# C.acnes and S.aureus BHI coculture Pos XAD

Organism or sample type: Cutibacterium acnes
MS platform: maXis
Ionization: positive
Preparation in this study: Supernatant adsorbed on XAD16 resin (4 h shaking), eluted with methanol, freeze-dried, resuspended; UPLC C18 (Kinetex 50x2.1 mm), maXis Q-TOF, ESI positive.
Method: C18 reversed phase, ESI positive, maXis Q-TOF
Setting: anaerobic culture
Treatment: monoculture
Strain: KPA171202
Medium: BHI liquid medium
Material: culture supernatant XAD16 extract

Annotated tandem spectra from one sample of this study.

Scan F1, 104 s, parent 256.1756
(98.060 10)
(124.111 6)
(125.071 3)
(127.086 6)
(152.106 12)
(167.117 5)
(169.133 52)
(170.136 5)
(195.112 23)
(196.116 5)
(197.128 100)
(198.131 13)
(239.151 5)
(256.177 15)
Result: C11H22N5O2+; most likely C11H21N5O2 as [M+H]+. No structure assigned.
Structure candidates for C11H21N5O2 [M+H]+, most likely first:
- CC(C)C1NC(=O)C(CCCNC(=N)N)NC1=O (in silico) (0.17)
- not listed (0.83)

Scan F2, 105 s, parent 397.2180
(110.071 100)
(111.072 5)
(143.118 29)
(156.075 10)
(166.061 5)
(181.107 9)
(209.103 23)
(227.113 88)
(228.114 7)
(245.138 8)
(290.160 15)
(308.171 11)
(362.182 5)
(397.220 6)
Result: C17H29N6O5+; most likely C17H28N6O5 as [M+H]+. No structure assigned. Class: Polypeptides.
Structure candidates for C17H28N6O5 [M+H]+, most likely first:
- CC(C)CC(NC(=O)CN)C(=O)NC(Cc1cnc[nH]1)C(=O)NC(C)C(=O)O (in silico) (0.12)
- CCC(C)C(NC(=O)CN)C(=O)NC(Cc1cnc[nH]1)C(=O)NC(C)C(=O)O (in silico) (0.10)
- not listed (0.78)

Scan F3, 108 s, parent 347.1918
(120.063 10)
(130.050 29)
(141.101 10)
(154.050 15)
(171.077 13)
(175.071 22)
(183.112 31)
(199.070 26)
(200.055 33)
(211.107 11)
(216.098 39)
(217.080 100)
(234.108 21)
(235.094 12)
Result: C14H27N4O6+; most likely C14H26N4O6 as [M+H]+. No structure assigned. Class: Polypeptides.
Structure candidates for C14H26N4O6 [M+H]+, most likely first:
- Ile-Asn-Thr, CCC(C)C(N)C(=O)NC(CC(N)=O)C(=O)NC(C(=O)O)C(C)O (0.10)
- Leu-Asn-Thr, CC(C)CC(N)C(=O)NC(CC(N)=O)C(=O)NC(C(=O)O)C(C)O (0.08)
- not listed (0.82)

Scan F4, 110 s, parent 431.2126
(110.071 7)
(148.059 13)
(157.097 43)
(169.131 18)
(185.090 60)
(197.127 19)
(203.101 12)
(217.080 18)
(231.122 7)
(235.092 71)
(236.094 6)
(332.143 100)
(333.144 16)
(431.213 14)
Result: C18H31N4O8+; most likely C18H30N4O8 as [M+H]+. No structure assigned. Class: Polypeptides.
Structure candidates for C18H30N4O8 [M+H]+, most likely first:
- CC(C)C(N)C(=O)N1CCCC1C(=O)NC(CO)C(=O)NC(CCC(=O)O)C(=O)O (in silico) (0.19)
- not listed (0.81)

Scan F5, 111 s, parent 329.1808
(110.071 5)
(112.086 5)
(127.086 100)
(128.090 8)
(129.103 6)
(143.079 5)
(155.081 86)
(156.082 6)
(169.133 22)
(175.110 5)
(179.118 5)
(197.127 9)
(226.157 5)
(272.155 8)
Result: C14H25N4O5+; most likely C14H24N4O5 as [M+H]+. No structure assigned. Class: Polypeptides.
Structure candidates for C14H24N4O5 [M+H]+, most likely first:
- CC(C)C(NC(=O)C1CCCN1C(=O)CN)C(=O)NCC(=O)O (in silico) (0.17)
- not listed (0.83)

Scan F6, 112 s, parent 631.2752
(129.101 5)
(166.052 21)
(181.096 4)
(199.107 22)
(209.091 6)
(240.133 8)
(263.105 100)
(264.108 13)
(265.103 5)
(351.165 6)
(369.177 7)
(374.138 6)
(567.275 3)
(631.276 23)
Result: C26H43N6O10S+; most likely C26H42N6O10S as [M+H]+. No structure assigned. Class: Polypeptides.
Structure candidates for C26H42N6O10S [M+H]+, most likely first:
- CS(=O)CCC(NC(=O)C1CCCN1C(=O)C(CCC(=O)O)NC(=O)C(CCCCN)NC(=O)C1CCC(=O)N1)C(=O)O (in silico) (0.23)
- not listed (0.77)

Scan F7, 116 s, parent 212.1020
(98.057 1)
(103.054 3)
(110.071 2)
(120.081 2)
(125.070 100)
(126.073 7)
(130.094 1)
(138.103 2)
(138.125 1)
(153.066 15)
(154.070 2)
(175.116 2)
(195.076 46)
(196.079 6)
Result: C9H14N3O3+; most likely C9H13N3O3 as [M+H]+. No structure assigned. Class: Carboxylic acids and derivatives.
Structure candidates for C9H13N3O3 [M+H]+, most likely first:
- NC(=O)CC1NC(=O)C2CCCN2C1=O (in silico) (0.06)
- 2-amino-3-(4,6-dimethyl-2-oxopyrimidin-1-yl)propanoic acid, Cc1cc(C)n(CC(N)C(=O)O)c(=O)n1 (0.04)
- not listed (0.90)

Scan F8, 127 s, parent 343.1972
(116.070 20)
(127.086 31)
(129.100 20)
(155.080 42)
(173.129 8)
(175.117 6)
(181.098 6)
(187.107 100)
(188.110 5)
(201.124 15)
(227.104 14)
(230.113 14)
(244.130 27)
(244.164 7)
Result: C15H27N4O5+; most likely C15H26N4O5 as [M+H]+. No structure assigned. Class: Polypeptides.
Structure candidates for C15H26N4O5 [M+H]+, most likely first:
- CC(NC(=O)C1CCCN1C(=O)CNC(=O)C(N)C(C)C)C(=O)O (in silico) (0.12)
- not listed (0.88)

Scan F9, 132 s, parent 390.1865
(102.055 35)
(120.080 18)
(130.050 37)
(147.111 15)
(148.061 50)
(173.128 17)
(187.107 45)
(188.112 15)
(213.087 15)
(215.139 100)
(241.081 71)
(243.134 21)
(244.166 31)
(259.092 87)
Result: C16H28N3O8+; most likely C16H27N3O8 as [M+H]+. No structure assigned. Class: Polypeptides.
Structure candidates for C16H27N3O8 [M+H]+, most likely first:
- Ile-Glu-Glu, CCC(C)C(N)C(=O)NC(CCC(=O)O)C(=O)NC(CCC(=O)O)C(=O)O (0.08)
- Leu-Glu-Glu, CC(C)CC(N)C(=O)NC(CCC(=O)O)C(=O)NC(CCC(=O)O)C(=O)O (0.08)
- not listed (0.84)

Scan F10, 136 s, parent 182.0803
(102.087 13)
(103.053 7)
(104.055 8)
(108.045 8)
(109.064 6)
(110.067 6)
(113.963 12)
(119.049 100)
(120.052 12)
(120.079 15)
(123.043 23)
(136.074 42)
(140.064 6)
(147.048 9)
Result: C9H12NO3+; most likely C9H11NO3 as [M+H]+. No structure assigned.
Structure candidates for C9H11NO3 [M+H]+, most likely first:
- o-Tyrosine, NC(Cc1ccccc1O)C(=O)O (0.30)
- Tyrosine, NC(Cc1ccc(O)cc1)C(=O)O (0.15)
- not listed (0.55)

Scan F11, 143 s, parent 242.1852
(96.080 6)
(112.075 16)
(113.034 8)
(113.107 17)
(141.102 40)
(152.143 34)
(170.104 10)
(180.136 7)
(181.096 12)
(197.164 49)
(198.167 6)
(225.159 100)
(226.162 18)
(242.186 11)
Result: C12H24N3O2+; most likely C12H23N3O2 as [M+H]+. No structure assigned.
Structure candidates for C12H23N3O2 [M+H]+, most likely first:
- 3-(4-aminobutyl)-6-(2-methylpropyl)piperazine-2,5-dione, CC(C)CC1NC(=O)C(CCCCN)NC1=O (0.25)
- 3-(4-aminobutyl)-6-[(2S)-butan-2-yl]piperazine-2,5-dione, CCC(C)C1NC(=O)C(CCCCN)NC1=O (in silico) (0.06)
- not listed (0.69)

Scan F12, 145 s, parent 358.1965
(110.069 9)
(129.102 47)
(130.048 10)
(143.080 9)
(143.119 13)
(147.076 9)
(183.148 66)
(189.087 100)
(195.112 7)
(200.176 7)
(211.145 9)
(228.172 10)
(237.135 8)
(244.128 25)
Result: C16H28N3O6+; most likely C16H27N3O6 as [M+H]+. No structure assigned.
